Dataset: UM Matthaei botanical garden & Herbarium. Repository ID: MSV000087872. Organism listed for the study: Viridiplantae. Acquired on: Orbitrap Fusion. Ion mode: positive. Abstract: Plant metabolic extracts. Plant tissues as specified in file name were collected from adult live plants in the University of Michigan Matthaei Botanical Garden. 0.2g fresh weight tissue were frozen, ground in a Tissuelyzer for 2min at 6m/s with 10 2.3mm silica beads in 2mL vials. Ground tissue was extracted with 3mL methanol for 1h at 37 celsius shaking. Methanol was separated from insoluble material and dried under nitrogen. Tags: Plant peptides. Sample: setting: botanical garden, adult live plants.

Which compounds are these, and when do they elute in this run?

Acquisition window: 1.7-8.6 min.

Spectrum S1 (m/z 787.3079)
325.1071, 100 [C19H17O5+]
351.0863, 56 [C20H15O6+]
462.1912, 44 [C27H28NO6+]
307.0968, 17 [C19H15O4+]
488.1700, 10 [C28H26NO7+]
293.0812, 9 [C18H13O4+]
121.0650, 8 [C8H9O+]
138.0913, 5 [C8H12NO+]
625.2563, 4 [C36H37N2O8+]
201.0549, 4
323.0911, 3
265.0857, 2
299.1274, 2
163.1225, 2
164.0705, 2
297.1124, 2
175.0755, 1
624.2448, 1
137.0594, 1
175.0387, 1
121.0729, 1
Assignment: C42H47N2O13+; most likely C42H46N2O13 as [M+H]+. No structure assigned. Class: 2-arylbenzofuran flavonoids. Retention 334 s.

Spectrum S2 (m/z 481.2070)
233.1537, 100 [C15H21O2+]
127.0392, 17 [C6H7O3+]
85.0290, 16 [C4H5O2+]
215.1431, 8 [C15H19O+]
121.0651, 7 [C8H9O+]
105.0186, 7 [C3H5O4+]
109.0288, 7 [C6H5O2+]
145.0496, 6 [C6H9O4+]
173.0962, 6 [C12H13O+]
159.0290, 5 [C6H7O5+]
131.0857, 4 [C10H11+]
159.0806, 4 [C11H11O+]
231.0498, 4
97.0288, 3
135.0806, 3
69.0342, 3
99.0445, 3
175.1119, 3
107.0860, 2
197.1328, 2
81.0341, 2
87.0082, 2
149.0963, 2
145.1014, 1
147.0291, 1
187.1116, 1
81.0707, 1
157.1014, 1
189.0394, 1
129.0182, 1
Assignment: The ion is C24H33O10+. Class: Prenol lipids. Retention 333 s.

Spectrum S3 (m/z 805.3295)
611.2500, 100
458.1712, 60 [C26H24N3O5+]
204.0656, 33 [C11H10NO3+]
325.1181, 26 [C18H17N2O4+]
773.3024, 20 [C40H45N4O12+ loss of CH4O]
357.1443, 19 [C19H21N2O5+]
446.1709, 18 [C25H24N3O5+]
269.1280, 16 [C16H17N2O2+]
287.1389, 16 [C16H19N2O3+]
490.1976, 13 [C27H28N3O6+]
166.0863, 13 [C9H12NO2+]
643.2761, 13
569.2394, 11
593.2431, 10 [C39H33N2O4+]
487.1716, 9 [C24H27N2O9+]
273.1222, 6
285.1233, 5
299.1397, 5 [C17H19N2O3+]
440.1607, 4 [C26H22N3O4+]
567.2590, 3 [C32H39O9+]
416.1618, 3 [C24H22N3O4+]
297.1230, 3 [C17H17N2O3+]
583.2539, 3 [C32H39O10+]
343.1295, 3
313.1184, 3
399.1583, 3
323.1035, 3 [C18H15N2O4+]
327.1342, 3 [C18H19N2O4+]
565.2460, 2 [C33H33N4O5+]
138.0917, 2 [C8H12NO+]
805.3333, 2 [C41H49N4O13+ precursor]
404.1594, 2
309.1224, 2
390.1820, 2 [C23H24N3O3+]
108.0447, 2
281.1269, 2
Assignment: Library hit: Ep-PxB-5; C41H48N4O13; [M+H]+; C=CC1=C(C)C(=Cc2[nH]c(C3c4[nH]c(Cc5[nH]c(C=O)c(C)c5CCOC5OC(CO)C(O)C(O)C5O)c(C)c4C(=O)C3C(=O)OC)c(CCC(=O)O)c2C)NC1=O. A positional isomer or stereoisomer could give the same spectrum. Retention 352 s.

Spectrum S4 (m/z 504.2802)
221.1901, 100 [C15H25O+]
203.1796, 87 [C15H23+]
127.0391, 80 [C6H7O3+]
145.0497, 56 [C6H9O4+]
105.0187, 52 [C3H5O4+]
85.0290, 45 [C4H5O2+]
97.0289, 33 [C5H5O2+]
231.0498, 23 [C9H11O7+]
163.1483, 22 [C12H19+]
159.0287, 18 [C6H7O5+]
109.0287, 14 [C6H5O2+]
81.0705, 13 [C6H9+]
121.1016, 11 [C9H13+]
99.0445, 9 [C5H7O2+]
123.1171, 8 [C9H15+]
87.0081, 8 [C3H3O3+]
109.1016, 7 [C8H13+]
69.0342, 6 [C4H5O+]
205.1950, 6 [C15H25+]
93.0703, 5 [C7H9+]
97.0650, 4 [C6H9O+]
95.0858, 4 [C7H11+]
213.0395, 4 [C9H9O6+]
147.0291, 4
161.1325, 4
249.0603, 4
433.2220, 3
451.2338, 3
97.1017, 3
73.0291, 3
107.0859, 3
329.2109, 3
231.1747, 3
105.0703, 3
219.1746, 3
119.0860, 3
Assignment: C24H42NO10+; most likely C24H38O10 as [M+NH4]+. No structure assigned. Retention 393 s.

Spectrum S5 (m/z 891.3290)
611.2495, 100
458.1711, 67 [C26H24N3O5+]
204.0661, 24 [C11H10NO3+]
325.1191, 19 [C18H17N2O4+]
287.1391, 19 [C16H19N2O3+]
357.1453, 18 [C19H21N2O5+]
446.1706, 15 [C25H24N3O5+]
166.0868, 15 [C9H12NO2+]
490.1990, 15 [C27H28N3O6+]
593.2388, 15
573.1722, 14 [C27H29N2O12+]
269.1282, 12 [C16H17N2O2+]
859.3035, 12 [C43H47N4O15+ loss of CH4O]
374.1454, 8
773.3019, 8
695.9552, 8
595.4403, 8
416.1665, 8
117.1266, 6
78.8879, 6
84.9517, 5
Assignment: Level 3: C44H50N4O16 | [M+H]+ | Ep-PxB-4 or isomer | C1(=O)NC(=Cc2[nH]c(C3c4[nH]c(Cc5[nH]c(C=O)c(C)c5CCOC5OC(COC(=O)CC(=O)O)C(O)C(O)C5O)c(C)c4C(=O)C3C(=O)OC)c(CCC(=O)O)c2C)C(C)=C1C=C. Retention 363 s.

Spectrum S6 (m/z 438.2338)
99.0809, 100 [C6H11O+]
173.1537, 72 [C10H21O2+]
71.0862, 20 [C5H11+]
129.1275, 20 [C8H17O+]
127.0391, 12 [C6H7O3+]
85.0290, 10 [C4H5O2+]
105.0186, 7 [C3H5O4+]
145.0496, 7 [C6H9O4+]
97.0289, 4
155.1431, 4
159.0290, 3
109.0290, 3
87.0081, 2
231.0495, 2
69.0343, 2
99.0445, 1
81.0341, 1
69.0706, 1
Assignment: C19H36NO10+; most likely C19H32O10 as [M+NH4]+. No structure assigned. Retention 349 s.

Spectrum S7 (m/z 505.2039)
505.2047, 100 [C24H34NaO10+ precursor]
461.2145, 37 [C23H34NaO8+ loss of CO2]
289.0529, 12 [C9H14NaO9+]
419.2040, 11 [C21H32NaO7+ loss of C3H2O3]
245.0632, 4 [C8H14NaO7+]
257.1516, 3 [C15H22NaO2+]
271.0432, 1
461.1480, 1
82.8986, 1
442.8286, 1
373.1331, 1
53.0158, 1
Assignment: C24H34NaO10+; most likely C24H34O10 as [M+Na]+. No structure assigned. Class: Prenol lipids. Retention 359 s.

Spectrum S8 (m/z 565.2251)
565.2256, 100 [C26H38NaO12+ precursor]
289.0530, 51 [C9H14NaO9+]
521.2359, 22 [C25H38NaO10+ loss of CO2]
245.0633, 8 [C8H14NaO7+]
317.1726, 7 [C17H26NaO4+]
479.2243, 7
350.2401, 6
368.2523, 5
332.2295, 4
271.0432, 3 [C9H12NaO8+]
487.1963, 3 [C26H31O9+ loss of H7NaO3]
349.2373, 2 [C21H33O4+]
239.1405, 2 [C15H20NaO+]
165.1276, 2 [C11H17O+]
461.2138, 2
157.1010, 2
367.2500, 2
331.2267, 2
299.1637, 2
505.2057, 1
287.0377, 1
547.2191, 1
503.2270, 1
139.1120, 1
193.1232, 1
157.1213, 1
93.0014, 1
106.1225, 1
70.1024, 1
54.8975, 1
81.8675, 1
Assignment: C26H38NaO12+; most likely C26H38O12 as [M+Na]+. No structure assigned. Retention 360 s.

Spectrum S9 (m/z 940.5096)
85.0290, 100 [C4H5O2+]
129.0548, 71 [C6H9O3+]
271.2420, 44 [C20H31+]
71.0498, 44 [C4H7O+]
147.0653, 35 [C6H11O4+]
109.1015, 27 [C8H13+]
111.0444, 26 [C6H7O2+]
239.0913, 26 [C12H15O5+]
293.1230, 24 [C12H21O8+]
149.1325, 22 [C11H17+]
95.0860, 22 [C7H11+]
107.0859, 21 [C8H11+]
215.1792, 20 [C16H23+]
163.1481, 20 [C12H19+]
121.1014, 19 [C9H13+]
161.1322, 18 [C12H17+]
119.0858, 17 [C9H11+]
275.1123, 17 [C12H19O7+]
81.0705, 17 [C6H9+]
83.0497, 16 [C5H7O+]
147.1169, 15 [C11H15+]
135.1168, 14 [C10H15+]
201.1636, 13 [C15H21+]
175.1483, 13 [C13H19+]
159.1168, 13 [C12H15+]
153.0546, 12 [C8H9O3+]
123.1170, 12 [C9H15+]
257.1021, 11 [C12H17O6+]
189.1640, 10 [C14H21+]
163.0603, 9 [C6H11O5+]
105.0702, 9 [C8H9+]
177.1635, 9 [C13H21+]
133.1013, 9 [C10H13+]
93.0701, 9 [C7H9+]
127.0390, 8 [C6H7O3+]
203.1791, 8 [C15H23+]
Assignment: Hexsose-deoxyHexose + Hexsose-deoxyHexose + C20H32, C=CC(C)(CCC=C(C)CCC=C(C)CCC=C(C)COC1OC(COC2OC(C)C(O)C(O)C2O)C(O)C(O)C1O)OC1OC(CO)C(OC2OC(C)C(O)C(O)C2O)C(O)C1O or a close isomer (C44H74O20, [M+NH4]+). Class: Prenol lipids. Retention 347 s.

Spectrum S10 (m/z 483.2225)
235.1693, 100 [C15H23O2+]
127.0391, 13 [C6H7O3+]
85.0290, 12 [C4H5O2+]
145.0497, 8 [C6H9O4+]
105.0186, 6 [C3H5O4+]
159.0287, 6 [C6H7O5+]
217.1585, 6 [C15H21O+]
109.0288, 5 [C6H5O2+]
97.0287, 5 [C5H5O2+]
179.1064, 4 [C11H15O2+]
189.1641, 3
109.1012, 3
99.0447, 2
139.0754, 2
69.0342, 2
87.0084, 2
231.0490, 2
161.0965, 2
95.0861, 2
175.1490, 1
199.1488, 1
165.0916, 1
133.1012, 1
119.0858, 1
81.0342, 1
147.1171, 1
Assignment: The ion is C24H35O10+. Class: Prenol lipids. Retention 378 s.

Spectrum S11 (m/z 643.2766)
458.1709, 100 [C26H24N3O5+]
611.2507, 94 [C34H35N4O7+ loss of CH4O]
325.1180, 49 [C18H17N2O4+]
204.0658, 49 [C11H10NO3+]
446.1708, 32 [C25H24N3O5+]
269.1289, 31 [C16H17N2O2+]
287.1390, 29 [C16H19N2O3+ (piece *c1[nH]c(C=C2NC(=O)C(C=C)=C2C)c(C)c1CCC(=O)O)]
569.2429, 23
166.0866, 22 [C9H12NO2+ (piece *Cc1[nH]c(C=O)c(C)c1CCO)]
399.1580, 16 [C24H21N3O3+•]
440.1605, 14 [C26H22N3O4+]
520.2070, 12
273.1239, 12 [C15H17N2O3+]
416.1596, 12 [C21H24N2O7+•]
285.1235, 11 [C16H17N2O3+ (piece *c1[nH]c(C=C2NC(=O)C(C=C)=C2C)c(C)c1CCC(=O)O)]
357.1451, 10 [C19H21N2O5+]
593.2420, 10 [C34H33N4O6+ loss of CH6O2]
336.6667, 9
490.2000, 9
136.0756, 8 [C8H10NO+ (piece *C=C1NC(=O)C(C=C)=C1C)]
323.1022, 8 [C18H15N2O4+]
138.0911, 8 [C8H12NO+]
271.1077, 7 [C15H15N2O3+]
398.1532, 7
565.2473, 6
567.2590, 6
283.1086, 6 [C16H15N2O3+]
404.1588, 5
190.0511, 5
390.1789, 5
327.1321, 5
297.1251, 5
428.1575, 4
336.7142, 4
125.1276, 4
541.2464, 4 [C31H33N4O5+]
Assignment: [M+H]+ of Ep-PxB-6 (C35H38N4O8); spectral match. C=CC1=C(C)C(=Cc2[nH]c(C3c4[nH]c(Cc5[nH]c(C=O)c(C)c5CCO)c(C)c4C(=O)C3C(=O)OC)c(CCC(=O)O)c2C)NC1=O. Retention 402 s.

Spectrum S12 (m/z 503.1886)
503.1894, 100 [C24H32NaO10+ precursor]
255.1355, 57 [C15H20NaO2+]
459.1997, 26 [C23H32NaO8+ loss of CO2]
417.1891, 25 [C21H30NaO7+ loss of C3H2O3]
227.0526, 22 [C8H12NaO6+]
271.0429, 14 [C9H12NaO8+]
233.1540, 5 [C15H21O2+]
485.1788, 3 [C24H30NaO9+ loss of H2O]
296.1630, 3
273.1468, 2
73.9496, 1
227.2458, 1
Assignment: C24H32NaO10+; most likely C24H32O10 as [M+Na]+. No structure assigned. Class: Prenol lipids. Retention 366 s.

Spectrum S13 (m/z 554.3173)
211.2057, 100 [C14H27O+]
271.2267, 90 [C16H31O3+]
193.1951, 54 [C14H25+]
127.0393, 27 [C6H7O3+]
235.2052, 21 [C16H27O+]
253.2157, 21 [C16H29O2+]
105.0186, 20 [C3H5O4+]
85.0290, 14 [C4H5O2+]
85.0654, 12 [C5H9O+]
97.1017, 12 [C7H13+]
137.1325, 11 [C10H17+]
217.1958, 11 [C16H25+]
109.0288, 9 [C6H5O2+]
81.0706, 9 [C6H9+]
123.1170, 8 [C9H15+]
145.0500, 8 [C6H9O4+]
95.0861, 7 [C7H11+]
111.1173, 7 [C8H15+]
109.1014, 7 [C8H13+]
197.1546, 6 [C12H21O2+]
83.0863, 6 [C6H11+]
231.0506, 6 [C9H11O7+]
171.1377, 5 [C10H19O2+]
179.1432, 5 [C12H19O+]
71.0865, 5 [C5H11+]
361.2391, 5
141.0908, 4 [C8H13O2+]
245.9771, 4
153.1262, 4
69.0706, 4
57.0710, 4
536.2874, 3
183.1386, 3
373.8320, 3
499.2171, 3
Assignment: C25H48NO12+; most likely C25H44O12 as [M+NH4]+. No structure assigned. Class: Fatty Acyls. Retention 369 s.

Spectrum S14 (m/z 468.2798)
85.0290, 100 [C4H5O2+]
145.0496, 99 [C6H9O4+]
133.0496, 73 [C5H9O4+]
97.0289, 68 [C5H5O2+]
73.0291, 66 [C3H5O2+]
127.0392, 54 [C6H7O3+]
115.0393, 52 [C5H7O3+]
163.0603, 28 [C6H11O5+]
241.0710, 17 [C11H13O6+]
69.0343, 16 [C4H5O+]
83.0860, 14 [C6H11+]
259.0812, 14
223.0595, 12 [C11H11O5+]
61.0291, 11 [C2H5O2+]
109.0289, 10 [C6H5O2+]
57.0343, 9 [C3H5O+]
71.0498, 7 [C4H7O+]
139.0756, 6 [C8H11O2+]
91.0396, 5 [C3H7O3+]
99.0446, 5 [C5H7O2+]
167.1436, 5 [C11H19O+]
157.1587, 5 [C10H21O+]
150.0761, 5 [C5H12NO4+]
271.1911, 5 [C15H27O4+]
283.1902, 5
301.2022, 4 [C16H29O5+]
295.1030, 4 [C11H19O9+]
235.1694, 4 [C15H23O2+]
103.0394, 4
193.0499, 4
319.2124, 4
87.0447, 4
57.0708, 3
55.0188, 3
97.1016, 3
265.1795, 3
Assignment: C21H42NO10+; most likely C21H38O10 as [M+NH4]+. No structure assigned. Retention 360 s.

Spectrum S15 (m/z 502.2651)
201.1637, 100 [C15H21+]
127.0392, 59 [C6H7O3+]
219.1744, 50 [C15H23O+]
85.0290, 45 [C4H5O2+]
105.0187, 37 [C3H5O4+]
145.0496, 28 [C6H9O4+]
161.1324, 28 [C12H17+]
159.0286, 18 [C6H7O5+]
97.0288, 14 [C5H5O2+]
231.0504, 14 [C9H11O7+]
109.0286, 12 [C6H5O2+]
137.0962, 11 [C9H13O+]
145.1012, 11 [C11H13+]
99.0444, 11 [C5H7O2+]
159.1174, 11 [C12H15+]
131.0858, 10 [C10H11+]
203.1798, 9 [C15H23+]
87.0084, 8 [C3H3O3+]
237.1825, 8
119.0859, 8 [C9H11+]
105.0705, 7 [C8H9+]
81.0705, 6 [C6H9+]
107.0854, 6 [C8H11+]
69.0343, 6 [C4H5O+]
95.0856, 6 [C7H11+]
147.0295, 5 [C5H7O5+]
431.2058, 5 [C24H31O7+ loss of H9NO3]
496.9571, 5
213.1644, 4 [C16H21+]
124.8719, 4
458.9358, 4
277.8652, 4
101.8510, 4
82.8821, 4
108.1344, 4
111.0448, 4
Assignment: C24H40NO10+; most likely C24H36O10 as [M+NH4]+. No structure assigned. Class: Prenol lipids. Retention 336 s.

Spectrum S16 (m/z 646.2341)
209.1174, 100 [C12H17O3+]
191.1067, 58 [C12H15O2+]
163.1118, 42 [C11H15O+]
227.1277, 38 [C12H19O4+]
421.1491, 18 [C21H25O9+]
109.0286, 18 [C6H5O2+]
181.1220, 12 [C11H17O2+]
127.0391, 11 [C6H7O3+]
213.0392, 10 [C9H9O6+]
439.1603, 8 [C21H27O10+]
145.1015, 6 [C11H13+]
426.2560, 5
135.1173, 5 [C10H15+]
164.8092, 4
121.1010, 4 [C9H13+]
81.0710, 4
82.8831, 4
76.9682, 3
Assignment: C28H40NO16+; most likely C28H36O16 as [M+NH4]+. No structure assigned. Retention 331 s.

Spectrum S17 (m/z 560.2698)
217.1587, 100 [C15H21O+]
199.1482, 57 [C15H19+]
127.0391, 39 [C6H7O3+]
105.0186, 31 [C3H5O4+]
85.0290, 26 [C4H5O2+]
145.0495, 23 [C6H9O4+]
157.1012, 23 [C12H13+]
143.0857, 18 [C11H11+]
231.0498, 16 [C9H11O7+]
189.1637, 16 [C14H21+]
119.0859, 14 [C9H11+]
97.0287, 13 [C5H5O2+]
109.0288, 11 [C6H5O2+]
107.0860, 10 [C8H11+]
465.2126, 10 [C24H33O9+ loss of C2H9NO3]
161.0958, 10 [C11H13O+]
69.0707, 9 [C5H9+]
149.0596, 9 [C9H9O2+]
159.0289, 8 [C6H7O5+]
223.1483, 8 [C17H19+]
189.0395, 7 [C7H9O6+]
159.1169, 7 [C12H15+]
259.1694, 6 [C17H23O2+]
69.0342, 6 [C4H5O+]
284.0984, 6 [C9H18NO9+]
289.0915, 5 [C12H17O8+]
241.1590, 5 [C17H21O+]
175.1121, 5 [C12H15O+]
93.0704, 5 [C7H9+]
249.0601, 5 [C9H13O8+]
95.0861, 5 [C7H11+]
111.0806, 4 [C7H11O+]
175.1478, 4 [C13H19+]
145.1013, 4 [C11H13+]
447.1970, 4
133.1017, 4 [C10H13+]
Assignment: C26H42NO12+; most likely C26H38O12 as [M+NH4]+. No structure assigned. Retention 361 s.

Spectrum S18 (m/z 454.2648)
145.0496, 100 [C6H9O4+]
85.0290, 92 [C4H5O2+]
133.0497, 75 [C5H9O4+]
73.0291, 70 [C3H5O2+]
97.0289, 66 [C5H5O2+]
127.0392, 53 [C6H7O3+]
115.0393, 50 [C5H7O3+]
163.0601, 27 [C6H11O5+]
241.0706, 16 [C11H13O6+]
69.0342, 16 [C4H5O+]
259.0813, 14
69.0706, 12 [C5H9+]
223.0602, 12 [C11H11O5+]
150.0762, 10 [C5H12NO4+]
61.0292, 9 [C2H5O2+]
109.0287, 7 [C6H5O2+]
57.0343, 7 [C3H5O+]
71.0498, 6 [C4H7O+]
257.1755, 6 [C14H25O4+]
305.1951, 5
83.0862, 5 [C6H11+]
143.1427, 5 [C9H19O+]
91.0395, 5 [C3H7O3+]
239.1635, 5
139.0755, 5 [C8H11O2+]
153.1273, 5 [C10H17O+]
269.1746, 4
103.0393, 4 [C4H7O3+]
295.1018, 4 [C11H19O9+]
57.0707, 4 [C4H9+]
87.0446, 4 [C4H7O2+]
287.1863, 4
217.0712, 4
199.0603, 3
209.1538, 3
55.0187, 3
Assignment: C20H40NO10+; most likely C20H36O10 as [M+NH4]+. No structure assigned. Class: Fatty Acyls. Retention 334 s.
